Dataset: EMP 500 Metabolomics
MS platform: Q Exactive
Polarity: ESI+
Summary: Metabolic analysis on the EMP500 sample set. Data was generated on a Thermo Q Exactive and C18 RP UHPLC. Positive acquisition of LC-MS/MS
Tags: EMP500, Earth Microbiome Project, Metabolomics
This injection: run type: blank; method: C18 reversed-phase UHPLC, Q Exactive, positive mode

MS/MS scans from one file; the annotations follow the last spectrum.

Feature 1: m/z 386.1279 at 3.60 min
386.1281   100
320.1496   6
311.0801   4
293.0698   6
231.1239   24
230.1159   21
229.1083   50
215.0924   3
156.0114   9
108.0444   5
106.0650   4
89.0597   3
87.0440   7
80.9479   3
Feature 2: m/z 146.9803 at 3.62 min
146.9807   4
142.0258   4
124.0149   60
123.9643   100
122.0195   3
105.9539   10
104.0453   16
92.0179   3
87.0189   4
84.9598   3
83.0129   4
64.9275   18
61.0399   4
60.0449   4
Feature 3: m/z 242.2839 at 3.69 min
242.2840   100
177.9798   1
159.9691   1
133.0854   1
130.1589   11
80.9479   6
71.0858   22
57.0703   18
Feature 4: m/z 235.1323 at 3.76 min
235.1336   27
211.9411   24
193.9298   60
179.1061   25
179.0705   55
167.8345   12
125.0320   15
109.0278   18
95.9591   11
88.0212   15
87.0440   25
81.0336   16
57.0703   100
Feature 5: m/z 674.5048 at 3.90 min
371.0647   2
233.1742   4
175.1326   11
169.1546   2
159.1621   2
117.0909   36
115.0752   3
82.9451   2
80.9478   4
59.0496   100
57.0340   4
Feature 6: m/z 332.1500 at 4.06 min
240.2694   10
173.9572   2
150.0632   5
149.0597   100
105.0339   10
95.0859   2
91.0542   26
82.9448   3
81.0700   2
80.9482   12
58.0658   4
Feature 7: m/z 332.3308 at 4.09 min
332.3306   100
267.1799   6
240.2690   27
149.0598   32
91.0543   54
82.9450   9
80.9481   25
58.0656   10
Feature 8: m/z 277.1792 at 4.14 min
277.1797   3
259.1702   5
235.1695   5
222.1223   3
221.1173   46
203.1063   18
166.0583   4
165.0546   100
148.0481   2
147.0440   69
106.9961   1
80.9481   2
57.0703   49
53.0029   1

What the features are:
1 (386.1279): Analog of Sulfapyrazole (Cc1cc(NS(=O)(=O)c2ccc(N)cc2)n(-c2ccccc2)n1); mass difference +57.0215, +C2H3NO. (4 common, 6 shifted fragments) So [M+H]+ of C18H19N5O3S. The link is tentative.
2 (146.9803): Unassigned.
3 (242.2839): Composition C16H36N+; not identified further.
4 (235.1323): Composition C14H19O3+; not identified further.
5 (674.5048): [M+NH4]+ of C33H68O12: PPG (11), CC(O)COC(C)COC(C)COC(C)COC(C)COC(C)COC(C)COC(C)COC(C)COC(C)COC(C)CO. Class: Organooxygen compounds.
Structure candidates for C33H68O12 [M+NH4]+, most likely first: PPG (11), CC(O)COC(C)COC(C)COC(C)COC(C)COC(C)COC(C)COC(C)COC(C)COC(C)COC(C)CO, p=0.94; not listed, p=0.06
6 (332.1500): Peaks explained: 149.0597 C9H9O2+, 105.0339 C7H5O+, 91.0542 C7H7+. Ion C18H22NO5+, likely [M+NH4]+ of C18H18O5; structure open. Estimated probability 0.98.
Structure candidates for C18H18O5 [M+NH4]+, most likely first: Diethylene glycol dibenzoate, O=C(OCCOCCOC(=O)c1ccccc1)c1ccccc1, p=0.32; 2-phenyl-2-[(2-phenyl-1,3-dioxolan-2-yl)oxy]-1,3-dioxolane, c1ccc(C2(OC3(c4ccccc4)OCCO3)OCCO2)cc1, p=0.04; not listed, p=0.64
7 (332.3308): Assigned ions: 240.2690 C16H34N+, 91.0543 C7H7+, 58.0656 C3H8N+. [M]+ of C23H42N: Benzyl-dimethyl-tetradecylammonium, CCCCCCCCCCCCCC[N+](C)(C)Cc1ccccc1, or an isomer much like it. Class: Benzene and substituted derivatives. Estimated probability 0.94.
Structure candidates for C23H42N [M]+, most likely first: Benzyl-dimethyl-tetradecylammonium, CCCCCCCCCCCCCC[N+](C)(C)Cc1ccccc1, p=0.94; not listed, p=0.06
8 (277.1792): Peaks explained: 165.0546 C9H9O3+, 147.0440 C9H7O2+, 57.0703 C4H9+. Composition C17H25O3+; not identified further. Estimated probability 1.00.
